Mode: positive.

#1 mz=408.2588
81.0705; 3.07
83.0861; 11.44 <C6H11+>
89.0602; 1.76
93.0704; 2.34
95.0496; 2.18
95.0860; 3.47
97.0653; 10.05 <C6H9O+>
99.0445; 3.36
101.0600; 3.45
101.0964; 3.05
105.0704; 1.82
107.0859; 3.81
109.0651; 2.25
109.1027; 2.25
111.0444; 2.74
115.0757; 100.00 <C6H11O2+>
116.0790; 7.79
119.0859; 2.01
121.0400; 3.19
121.1013; 2.60
123.0807; 2.12
125.0962; 2.99
133.1011; 1.88
135.0804; 1.77
139.0502; 16.70
140.0539; 1.96
145.1029; 1.71
149.0960; 2.40
159.1189; 1.76
215.1671; 1.68
259.1538; 10.88 <C13H23O5+>
260.1616; 1.97
262.1654; 4.53 <C12H24NO5+>
373.2239; 2.23
389.2409; 1.69
408.2640; 7.98 <C19H38NO8+ (precursor)>
Call: Level 4: C19H38NO8+. It comes off at 253 s.

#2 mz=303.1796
79.0557; 7.40
81.0705; 29.96 <C6H9+>
83.0497; 23.12 <C5H7O+>
93.0704; 20.37 <C7H9+>
95.0496; 10.22 <C6H7O+>
95.0860; 18.36 <C7H11+>
97.0652; 14.88 <C6H9O+>
97.1027; 12.52
101.0601; 80.91 <C5H9O2+>
105.0705; 7.24 <C8H9+>
107.0859; 11.19 <C8H11+>
109.0651; 10.02 <C7H9O+>
109.1015; 9.16 <C8H13+>
111.0444; 100.00 <C6H7O2+>
111.1171; 8.22 <C8H15+>
112.0478; 9.42
119.0871; 9.03
121.1014; 29.76 <C9H13+>
123.0804; 6.32
125.0961; 6.64 <C8H13O+>
129.0548; 76.37 <C6H9O3+>
131.0857; 5.85 <C10H11+>
133.1014; 8.16
135.0805; 11.41
137.0597; 43.73 <C8H9O2+>
139.1118; 85.06 <C9H15O+>
140.1170; 10.78
145.1031; 8.65
147.0652; 49.98 <C6H11O4+>
149.0982; 11.02
157.1223; 47.73 <C9H17O2+>
158.1261; 6.39
159.1188; 6.67
161.0962; 7.23 <C11H13O+>
267.1633; 18.60
287.1687; 5.95
Call: Composition C15H27O6+; not identified further. It comes off at 239 s.

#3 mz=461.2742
81.0705; 1.96
83.0497; 11.43 <C5H7O+>
83.0861; 45.24 <C6H11+>
84.0894; 3.00
101.0601; 50.44 <C5H9O2+>
101.0965; 5.87 <C6H13O+>
102.0633; 3.29
111.0443; 100.00 <C6H7O2+>
112.0476; 7.23
115.0756; 5.29 <C6H11O2+>
129.0547; 93.51 <C6H9O3+>
130.0580; 6.93
133.1013; 1.65
141.0909; 10.77 <C8H13O2+>
147.0651; 43.60 <C6H11O4+>
148.0684; 3.67
151.1117; 2.33
179.1065; 5.58 <C11H15O2+>
193.1223; 4.59 <C12H17O2+>
197.1171; 4.74 <C11H17O3+>
211.1327; 39.45 <C12H19O3+>
212.1362; 5.85
215.1276; 27.05 <C11H19O4+>
216.1307; 3.54
229.1433; 43.82 <C12H21O4+>
230.1467; 7.34
247.1532; 2.14
297.2056; 3.82
315.2164; 11.40 <C17H31O5+>
316.2196; 2.65
339.1803; 5.12
357.1899; 4.95
443.2637; 69.73 <C23H39O8+ (loss of H2O)>
444.2670; 22.99
445.2699; 3.27
447.3462; 2.71
Call: C23H41O9+; most likely C23H40O9 as [M+H]+. No structure assigned. It comes off at 279 s.

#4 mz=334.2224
79.0548; 3.97
81.0704; 9.98 <C6H9+>
83.0497; 14.28 <C5H7O+>
83.0861; 6.62 <C6H11+>
93.0704; 10.33 <C7H9+>
95.0860; 13.04 <C7H11+>
97.0652; 10.85 <C6H9O+>
99.0445; 3.99
101.0601; 69.34 <C5H9O2+>
102.0634; 3.78
105.0703; 3.42
107.0859; 11.56 <C8H11+>
109.1015; 7.07 <C8H13+>
111.0444; 100.00 <C6H7O2+>
111.0806; 4.94 <C7H11O+>
112.0476; 7.89
119.0854; 3.62
121.1012; 3.33
125.0962; 3.53
129.0547; 84.62 <C6H9O3+>
130.0582; 6.72
135.0806; 3.63
135.1169; 43.36 <C10H15+>
136.1199; 4.21
147.0651; 57.32 <C6H11O4+>
148.0682; 4.23
149.0960; 3.95
153.1274; 70.80 <C10H17O+>
154.1308; 9.22
171.1379; 72.07 <C10H19O2+>
172.1412; 9.22
281.1747; 29.52 <C16H25O4+ (loss of 2 H2O + NH3)>
282.1781; 7.24
299.1853; 33.08 <C16H27O5+ (loss of H2O + NH3)>
300.1887; 7.84
317.1970; 9.08 <C16H29O6+ (loss of NH3)>
Call: C16H32NO6+; most likely C16H28O6 as [M+NH4]+. No structure assigned. It comes off at 257 s.
Structure candidates for C16H28O6 [M+NH4]+, most likely first: O=C(O)CCCCCCCCCOC(=O)CCCCC(=O)O (in silico): 17%; none of these: 83%

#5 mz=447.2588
81.0704; 1.11
83.0497; 5.31 <C5H7O+>
101.0601; 20.37 <C5H9O2+>
111.0443; 39.94 <C6H7O2+>
112.0476; 2.92
123.1169; 1.44
125.0963; 1.54
129.0547; 35.03 <C6H9O3+>
130.0580; 2.38
133.0648; 7.21 <C9H9O+>
133.1012; 1.31
147.0651; 16.16 <C6H11O4+>
148.0686; 1.29
151.1116; 1.55
179.1065; 3.88
189.1119; 1.61
197.1172; 5.56 <C11H17O3+>
215.1277; 100.00 <C11H19O4+>
216.1311; 14.53
227.1273; 2.71
233.1377; 1.21
245.1380; 1.16
283.1903; 1.85
301.2007; 17.49 <C16H29O5+>
302.2041; 3.55
343.1751; 1.45
413.2560; 1.62
429.2481; 33.98 <C22H37O8+ (loss of H2O)>
430.2516; 10.12
431.2531; 1.29
Call: C22H39O9+; most likely C22H38O9 as [M+H]+. No structure assigned. Likely class: Carboxylic acids and derivatives. It comes off at 267 s.

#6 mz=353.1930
79.0557; 6.23
81.0704; 14.12 <C6H9+>
83.0862; 5.17 <C6H11+>
91.0557; 4.88
93.0704; 15.33 <C7H9+>
95.0497; 5.09 <C6H7O+>
95.0859; 14.33 <C7H11+>
97.0652; 5.15 <C6H9O+>
97.1025; 3.70
99.0446; 4.28 <C5H7O2+>
105.0702; 6.43 <C8H9+>
107.0858; 19.41 <C8H11+>
109.0651; 6.39 <C7H9O+>
109.1015; 11.35 <C8H13+>
111.0821; 6.90
119.0857; 9.32 <C9H11+>
121.0665; 3.76
121.1014; 12.46 <C9H13+>
123.0806; 6.14
123.1185; 4.53
125.0962; 7.04 <C8H13O+>
131.0873; 4.70
133.1012; 6.38
135.0822; 5.54
135.1168; 6.98 <C10H15+>
137.0962; 4.31 <C9H13O+>
145.1011; 7.07 <C11H13+>
147.1166; 5.72 <C11H15+>
149.0980; 7.35
151.1118; 4.00 <C10H15O+>
159.1169; 5.78 <C12H15+>
163.1120; 4.57 <C11H15O+>
165.0907; 3.76 <C10H13O2+>
167.1090; 12.65
173.1347; 4.12
353.1928; 100.00 <C17H30NaO6+ (precursor)>
Call: C17H30NaO6+; most likely C17H30O6 as [M+Na]+. No structure assigned. Another ion of the same compound would help confirm this. It comes off at 268 s.

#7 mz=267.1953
79.0549; 47.31 <C6H7+>
81.0705; 71.24 <C6H9+>
83.0861; 20.70 <C6H11+>
91.0547; 20.48 <C7H7+>
93.0704; 40.55 <C7H9+>
95.0496; 16.76 <C6H7O+>
95.0860; 45.46 <C7H11+>
97.0652; 15.49 <C6H9O+>
99.0445; 12.26 <C5H7O2+>
105.0703; 29.05 <C8H9+>
107.0859; 38.67 <C8H11+>
109.0651; 21.30 <C7H9O+>
109.1015; 34.25 <C8H13+>
119.0857; 35.03 <C9H11+>
121.1014; 57.32 <C9H13+>
123.0807; 18.27
123.1170; 44.51 <C9H15+>
127.1118; 26.49 <C8H15O+>
131.0856; 12.84 <C10H11+>
133.1013; 25.81
135.1169; 25.61 <C10H15+>
145.1012; 12.10 <C11H13+>
147.1168; 61.67 <C11H15+>
149.1345; 16.76
165.1274; 40.53 <C11H17O+>
183.1380; 29.79 <C11H19O2+ (loss of C5H8O)>
203.1795; 24.16 <C15H23+ (loss of CH2O2 + H2O)>
205.1590; 12.51 <C14H21O+ (loss of C2H6O2)>
205.1951; 19.90 <C15H25+ (loss of CH2O3)>
215.1828; 16.36
221.1899; 61.62 <C15H25O+ (loss of CH2O2)>
222.1940; 14.99
233.1896; 17.47
249.1847; 100.00 <C16H25O2+ (loss of H2O)>
250.1879; 20.75
251.2016; 16.94
Call: Composition C16H27O3+; not identified further. It comes off at 274 s.

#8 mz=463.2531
81.0713; 12.73
83.0497; 22.17 <C5H7O+>
83.0861; 63.18 <C6H11+>
87.0446; 12.67 <C4H7O2+>
89.0602; 27.29 <C4H9O2+>
93.0704; 13.79 <C7H9+>
95.0497; 9.18 <C6H7O+>
95.0871; 12.73
99.0456; 10.54
101.0601; 56.10 <C5H9O2+>
103.0758; 12.29 <C5H11O2+>
107.0860; 17.66 <C8H11+>
109.0651; 13.38 <C7H9O+>
109.1015; 12.63 <C8H13+>
111.0444; 100.00 <C6H7O2+>
119.0872; 11.69
121.1014; 10.91 <C9H13+>
123.0822; 11.02
125.0978; 18.08
127.0755; 9.02 <C7H11O2+>
129.0547; 81.54 <C6H9O3+>
133.0861; 15.54
135.0804; 9.37
141.0930; 13.99
147.0652; 54.74 <C6H11O4+>
147.1187; 9.34
149.0962; 13.29 <C10H13O+>
155.0702; 72.95 <C8H11O3+>
173.0810; 82.32 <C8H13O4+>
211.1327; 45.53 <C12H19O3+>
217.1069; 70.80 <C10H17O5+>
229.1432; 48.75 <C12H21O4+>
255.1589; 18.26 <C14H23O4+>
401.2175; 15.70 <C20H33O8+ (loss of C2H6O2)>
445.2426; 60.01 <C22H37O9+ (loss of H2O)>
446.2458; 23.18
Call: Tentative composition C22H39O10+. It comes off at 240 s.

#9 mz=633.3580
81.0705; 5.63 <C6H9+>
83.0497; 4.91 <C5H7O+>
83.0861; 7.00 <C6H11+>
87.0445; 4.60 <C4H7O2+>
87.0809; 4.70 <C5H11O+>
89.0602; 13.20 <C4H9O2+>
95.0860; 4.52 <C7H11+>
97.1016; 6.93 <C7H13+>
101.0601; 14.51 <C5H9O2+>
103.0757; 5.93 <C5H11O2+>
105.0914; 9.39 <C5H13O2+>
107.0858; 5.99 <C8H11+>
109.1014; 4.19 <C8H13+>
111.0444; 20.63 <C6H7O2+>
125.0962; 12.23 <C8H13O+>
129.0547; 24.08 <C6H9O3+>
133.0859; 7.24
133.1012; 4.90
143.1178; 16.59 <C7H15N2O+>
147.0652; 13.98 <C6H11O4+>
151.1118; 4.86 <C10H15O+>
189.1120; 8.84 <C9H17O4+>
213.1111; 5.00
215.1277; 100.00 <C11H19O4+>
216.1312; 13.32
227.1274; 15.12 <C12H19O4+>
233.1379; 9.81 <C11H21O5+>
245.1378; 4.51
255.1701; 73.78 <C13H23N2O3+>
256.1734; 13.05
273.1807; 17.59 <C13H25N2O4+>
383.2153; 6.34
401.2253; 7.53
487.3021; 15.16 <C24H43N2O8+>
488.3028; 4.58
563.3775; 5.49
Call: Composition C30H53N2O12+; not identified further. Another ion of the same compound would help confirm this. It comes off at 276 s.

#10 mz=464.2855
83.0497; 3.82
89.0602; 1.28
101.0601; 14.45 <C5H9O2+>
107.0858; 1.10
111.0443; 30.88 <C6H7O2+>
112.0477; 2.14
129.0547; 29.00 <C6H9O3+>
130.0581; 1.95
133.1012; 1.09
135.0805; 1.41
147.0651; 16.43 <C6H11O4+>
148.0684; 1.34
151.1117; 1.47
179.1066; 3.25
197.1171; 5.40 <C11H17O3+>
215.1277; 100.00 <C11H19O4+>
216.1310; 14.23
217.1333; 1.20
233.1380; 1.62
283.1902; 1.78
301.2007; 18.75 <C16H29O5+>
302.2040; 4.57
319.2115; 1.35
343.1753; 2.05
429.2481; 45.46 <C22H37O8+ (loss of H2O + NH3)>
430.2513; 14.06
431.2540; 1.74
447.3458; 1.09
Call: C22H42NO9+; most likely C22H38O9 as [M+NH4]+. No structure assigned. Likely class: Carboxylic acids and derivatives. It comes off at 266 s.

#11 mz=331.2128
79.0549; 6.45 <C6H7+>
81.0705; 26.86 <C6H9+>
83.0497; 19.81 <C5H7O+>
83.0861; 24.71 <C6H11+>
85.0653; 7.06 <C5H9O+>
93.0704; 16.69 <C7H9+>
95.0860; 22.36 <C7H11+>
97.0652; 10.38 <C6H9O+>
97.1016; 7.44 <C7H13+>
99.0809; 15.36 <C6H11O+>
101.0601; 88.87 <C5H9O2+>
102.0634; 5.87
107.0859; 16.16 <C8H11+>
109.1015; 16.15 <C8H13+>
111.0444; 100.00 <C6H7O2+>
111.0820; 8.25
112.0490; 8.09
113.0613; 5.93
119.0857; 6.12 <C9H11+>
121.1015; 15.58 <C9H13+>
123.1170; 6.39 <C9H15+>
125.0964; 7.33 <C8H13O+>
129.0547; 79.20 <C6H9O3+>
135.1170; 6.23 <C10H15+>
147.0652; 50.10 <C6H11O4+>
147.1167; 6.00 <C11H15+>
149.0595; 8.59 <C9H9O2+>
149.1324; 50.10 <C11H17+>
150.1359; 6.17
167.1430; 46.34 <C11H19O+>
168.1487; 7.50
185.1536; 38.99 <C11H21O2+>
186.1569; 6.64
279.2310; 11.94
295.1952; 11.61
313.2011; 12.68 <C17H29O5+ (loss of H2O)>
Call: C17H31O6+; most likely C17H30O6 as [M+H]+. No structure assigned. It comes off at 275 s.
Structure candidates for C17H30O6 [M+H]+, most likely first: O=C(O)CCCCCCCCCCOC(=O)CCCCC(=O)O (in silico): 8%; CCCCCCCCC(CC(=O)O)OC(=O)CCCCC(=O)O (in silico): 3%; none of these: 89%

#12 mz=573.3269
79.0556; 25.53
81.0705; 39.86 <C6H9+>
83.0497; 19.98 <C5H7O+>
83.0869; 24.55
87.0446; 21.79 <C4H7O2+>
89.0602; 63.32 <C4H9O2+>
93.0704; 21.38 <C7H9+>
95.0860; 42.24 <C7H11+>
97.1016; 57.17 <C7H13+>
99.0445; 16.77 <C5H7O2+>
101.0602; 17.55 <C5H9O2+>
103.0757; 30.42 <C5H11O2+>
105.0703; 22.00 <C8H9+>
107.0858; 41.44 <C8H11+>
109.0650; 16.30 <C7H9O+>
109.1028; 22.83
111.0806; 20.32 <C7H11O+>
119.0857; 17.46 <C9H11+>
123.0806; 100.00
125.0962; 93.84 <C8H13O+>
133.0860; 34.89
135.0805; 23.23
141.0910; 24.52 <C8H13O2+>
143.1068; 27.91 <C8H15O2+>
151.0752; 24.61 <C9H11O2+>
153.0930; 22.09
171.1038; 16.37
187.0966; 25.58 <C9H15O4+>
189.1121; 82.20 <C9H17O4+>
227.1275; 78.63 <C12H19O4+>
243.1264; 17.54
245.1422; 21.29
369.2273; 34.30 <C20H33O6+>
385.2215; 21.99 <C20H33O7+>
413.2170; 34.12 <C21H33O8+>
555.3168; 33.21 <C29H47O10+ (loss of H2O)>
Call: Level 4: C29H49O11+. It comes off at 283 s.

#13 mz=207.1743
79.0548; 8.69 <C6H7+>
81.0704; 29.61 <C6H9+>
83.0497; 3.63
83.0861; 3.86
85.0653; 10.82 <C5H9O+>
91.0547; 12.76 <C7H7+>
93.0703; 18.51 <C7H9+>
95.0859; 33.62 <C7H11+>
96.0892; 3.11
97.0652; 7.31 <C6H9O+>
99.0444; 4.49
99.0808; 6.79 <C6H11O+>
105.0702; 14.14 <C8H9+>
107.0858; 24.27 <C8H11+>
109.1015; 35.13 <C8H13+ (loss of C6H10O)>
110.1044; 3.13
111.0807; 5.03 <C7H11O+ (loss of C7H12)>
119.0857; 28.42 <C9H11+ (loss of C5H12O)>
121.1013; 20.35 <C9H13+ (loss of C5H10O)>
123.0806; 6.71
123.1169; 22.01 <C9H15+ (loss of C5H8O)>
125.0962; 5.32 <C8H13O+ (loss of C6H10)>
133.1012; 42.14
134.1045; 5.82
135.1168; 12.00 <C10H15+ (loss of C4H8O)>
137.0961; 6.47 <C9H13O+ (loss of C5H10)>
147.1167; 23.03 <C11H15+ (loss of C3H8O)>
148.1200; 3.38
149.0961; 5.19 <C10H13O+ (loss of C4H10)>
149.1324; 11.93 <C11H17+ (loss of C3H6O)>
151.1116; 6.09 <C10H15O+ (loss of C4H8)>
161.1323; 11.27 <C12H17+ (loss of C2H6O)>
163.1480; 17.22 <C12H19+ (loss of C2H4O)>
189.1637; 100.00 <C14H21+ (loss of H2O)>
190.1670; 19.36
207.1742; 94.53 <C14H23O+ (precursor)>
Call: Composition C14H23O+; not identified further. It comes off at 288 s.

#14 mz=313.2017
79.0548; 10.71 <C6H7+>
81.0705; 43.95 <C6H9+>
83.0497; 24.83 <C5H7O+>
83.0861; 32.32 <C6H11+>
85.0653; 8.96 <C5H9O+>
93.0703; 33.81 <C7H9+>
95.0497; 8.69 <C6H7O+>
95.0860; 32.30 <C7H11+>
97.0653; 17.49 <C6H9O+>
97.1017; 13.42 <C7H13+>
99.0809; 16.92 <C6H11O+>
101.0601; 89.60 <C5H9O2+>
107.0859; 27.76 <C8H11+>
109.1015; 24.58 <C8H13+>
111.0444; 100.00 <C6H7O2+>
111.0807; 13.99 <C7H11O+>
113.0600; 11.72 <C6H9O2+>
119.0871; 10.85
121.1014; 36.55 <C9H13+>
123.1170; 12.79 <C9H15+>
125.0962; 12.61 <C8H13O+>
129.0547; 69.14 <C6H9O3+>
133.1014; 10.96
135.1168; 19.98 <C10H15+>
142.1609; 12.65
147.0652; 28.54 <C6H11O4+>
149.0597; 33.20 <C9H9O2+>
149.1325; 45.92 <C11H17+>
167.1430; 53.96 <C11H19O+>
205.1951; 51.76 <C15H25+>
210.1203; 10.23
215.1791; 11.98 <C16H23+ (loss of CH6O5)>
233.1898; 16.50 <C16H25O+ (loss of CH4O4)>
250.2162; 40.80
251.1999; 30.25
277.2204; 9.31
Call: Composition C17H29O5+; not identified further. It comes off at 275 s.

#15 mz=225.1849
79.0549; 8.70 <C6H7+>
81.0705; 39.89 <C6H9+>
83.0497; 7.20 <C5H7O+>
83.0861; 34.84 <C6H11+>
85.0653; 8.82 <C5H9O+>
91.0547; 11.10 <C7H7+>
93.0704; 22.83 <C7H9+>
95.0860; 51.46 <C7H11+>
97.0652; 12.08 <C6H9O+>
97.1016; 44.36 <C7H13+>
99.0808; 6.06 <C6H11O+>
105.0702; 15.11 <C8H9+>
107.0858; 28.93 <C8H11+>
109.1015; 52.00 <C8H13+>
111.0807; 10.11 <C7H11O+>
111.1171; 17.22 <C8H15+>
119.0857; 29.15 <C9H11+>
121.1013; 19.43 <C9H13+>
123.0806; 11.32
123.1169; 25.37 <C9H15+>
125.0961; 15.97 <C8H13O+>
133.1012; 46.61
134.1046; 6.10
135.1168; 18.87 <C10H15+ (loss of C4H10O2)>
137.0960; 15.14 <C9H13O+ (loss of C5H12O)>
147.1167; 27.20 <C11H15+ (loss of C3H10O2)>
149.1325; 16.76 <C11H17+ (loss of C3H8O2)>
151.1117; 16.30 <C10H15O+ (loss of C4H10O)>
161.1324; 11.07 <C12H17+ (loss of C2H8O2)>
163.1480; 18.74 <C12H19+ (loss of C2H6O2)>
165.1637; 29.49 <C12H21+ (loss of C2H4O2)>
189.1637; 100.00 <C14H21+ (loss of 2 H2O)>
190.1670; 20.14
207.1422; 6.10
207.1742; 63.67 <C14H23O+ (loss of H2O)>
208.1777; 13.34
Call: Composition C14H25O2+; not identified further. It comes off at 288 s.

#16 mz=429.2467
81.0705; 8.12 <C6H9+>
83.0497; 16.42 <C5H7O+>
83.0861; 4.72 <C6H11+>
89.0602; 6.65 <C4H9O2+>
93.0704; 8.93 <C7H9+>
95.0497; 5.40 <C6H7O+>
95.0860; 7.00 <C7H11+>
97.1015; 4.46 <C7H13+>
99.0446; 7.31 <C5H7O2+>
101.0601; 34.28 <C5H9O2+>
105.0702; 7.06 <C8H9+>
107.0859; 9.71 <C8H11+>
109.0651; 4.84 <C7H9O+>
109.1015; 6.85 <C8H13+>
111.0444; 71.44 <C6H7O2+>
112.0476; 4.72
119.0857; 21.96 <C9H11+>
121.1014; 5.47 <C9H13+>
123.0807; 6.84
125.0962; 11.18 <C8H13O+>
129.0547; 56.79 <C6H9O3+>
133.0649; 49.37 <C9H9O+>
133.1012; 8.35
134.0681; 5.74
135.0805; 8.09
145.1011; 4.48 <C11H13+>
147.0652; 35.18 <C6H11O4+>
151.1116; 5.47 <C10H15O+>
163.1117; 4.40 <C11H15O+>
179.1066; 10.57 <C11H15O2+>
189.1118; 4.95 <C9H17O4+>
197.1172; 10.91 <C11H17O3+>
215.1277; 100.00 <C11H19O4+>
216.1312; 14.38
283.1899; 6.13
429.2499; 87.35 <C22H37O8+ (precursor)>
Call: Composition C22H37O8+; not identified further. It comes off at 265 s.

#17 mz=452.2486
79.0549; 1.86
81.0705; 4.00 <C6H9+>
83.0499; 2.27
83.0861; 16.04 <C6H11+>
89.0602; 2.87
93.0703; 3.42
95.0495; 2.38
95.0860; 4.83 <C7H11+>
97.0652; 13.29 <C6H9O+>
97.1017; 2.74
99.0446; 1.79
101.0964; 2.01
105.0701; 2.58
107.0858; 4.97 <C8H11+>
109.0652; 2.10
109.1015; 3.88
115.0756; 100.00 <C6H11O2+>
116.0789; 7.39
119.0858; 2.63
121.1013; 3.20
123.1169; 2.14
125.0962; 4.71 <C8H13O+>
133.1012; 2.74
135.0802; 2.35
135.1168; 4.06 <C10H15+>
145.1010; 3.22
147.1169; 2.74
149.0962; 2.69
163.1116; 5.97 <C11H15O+>
177.0759; 4.62 <C7H13O5+>
189.1121; 1.86
227.1275; 11.43 <C12H19O4+>
241.1426; 3.62
259.1537; 4.31 <C13H23O5+>
417.2104; 4.93
447.3472; 3.05
Call: C20H38NO10+; most likely C20H34O10 as [M+NH4]+. No structure assigned. It comes off at 269 s.

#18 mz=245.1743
79.0556; 13.40
81.0705; 46.44 <C6H9+>
83.0861; 50.20 <C6H11+>
85.0655; 9.17 <C5H9O+>
91.0557; 6.84
93.0704; 25.78 <C7H9+>
95.0860; 49.41 <C7H11+>
97.0653; 23.84 <C6H9O+>
97.1016; 52.93 <C7H13+>
101.0613; 7.10
105.0704; 9.20 <C8H9+>
107.0858; 48.78 <C8H11+>
109.1028; 20.26
111.0808; 18.79 <C7H11O+>
115.0757; 7.70 <C6H11O2+>
119.0872; 8.02
121.1013; 32.79 <C9H13+>
123.1171; 9.39 <C9H15+>
124.0871; 47.56
125.0963; 44.48 <C8H13O+>
131.0855; 18.40 <C10H11+>
135.1171; 13.57 <C10H15+>
139.1118; 9.68 <C9H15O+>
145.1011; 10.71
147.1188; 8.79
149.1345; 9.53
163.1480; 100.00 <C12H19+ (loss of CH6O4)>
164.1517; 15.09
173.1324; 42.72 <C13H17+ (loss of H8O4)>
174.1367; 7.19
181.1587; 51.95 <C12H21O+ (loss of CH2O2 + H2O)>
182.1647; 7.97
189.1150; 21.33
191.1458; 6.82
209.1535; 10.26 <C13H21O2+ (loss of 2 H2O)>
227.1667; 7.15
Call: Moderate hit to Brassylic acid, C(CCCCCCCCCC(=O)O)CC(=O)O; C13H24O4 as [M+H]+. The formula is firmer than the structure. In shorthand, FA 13:1;O2. Branching and double-bond position are not determined by this spectrum. Compound class: Fatty Acyls. It comes off at 260 s.

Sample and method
Source given for the study: environmental samples
Acquired on: Q Exactive
Preparation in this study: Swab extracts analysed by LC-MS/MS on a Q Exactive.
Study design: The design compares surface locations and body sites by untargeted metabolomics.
Area: top
Material: car surface swab
Study: MS Human habitat Group 3
